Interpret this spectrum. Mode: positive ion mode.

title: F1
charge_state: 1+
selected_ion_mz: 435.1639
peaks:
- {productMz: 181.0493, int: 999, ion: "C9H9O4+"}
- {productMz: 167.0701, int: 913, ion: "C9H11O3+"}
- {productMz: 233.0805, int: 644, ion: "C13H13O4+"}
- {productMz: 417.1534, int: 369, ion: "C22H25O8+"}
- {productMz: 377.2307, int: 339}
- {productMz: 245.1378, int: 318, ion: "C12H21O5+"}
- {productMz: 209.0805, int: 305, ion: "C11H13O4+"}
- {productMz: 227.1275, int: 270, ion: "C12H19O4+"}
- {productMz: 231.1222, int: 261, ion: "C11H19O5+"}
- {productMz: 213.1115, int: 218, ion: "C11H17O4+"}
- {productMz: 401.2156, int: 217}
- {productMz: 125.0959, int: 214, ion: "C8H13O+"}
- {productMz: 335.1825, int: 206}
- {productMz: 177.0544, int: 203, ion: "C10H9O3+"}
- {productMz: 189.1119, int: 184, ion: "C9H17O4+"}
- {productMz: 175.0966, int: 159, ion: "C8H15O4+"}
- {productMz: 417.2674, int: 159}
- {productMz: 149.0595, int: 153, ion: "C9H9O2+"}
Annotation: Ion C22H27O9+, likely [M+H]+ of C22H26O9; structure open. Retention time: 4.5 min.
Structure candidates for C22H26O9 [M+H]+, most likely first: 0.38 Ciwujiatone, COc1cc(C(=O)C2COC(c3cc(OC)c(O)c(OC)c3)C2CO)cc(OC)c1O; 0.04 COC(=O)C1C(c2cc(OC)c(O)c(OC)c2)OC(C)C12C=C(OC)C(=O)C(OC)=C2; 0.58 not listed

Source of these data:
Source given for the study: built environment
Acquired on: Q Exactive
Sample metadata: setting: office building; material: linoleum surface swab; method: C18 positive ESI Q Exactive Plus; extract: 50% ethanol; surface location: floor_addIfOfficeOrLab
Project: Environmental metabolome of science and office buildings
Keywords: built environment
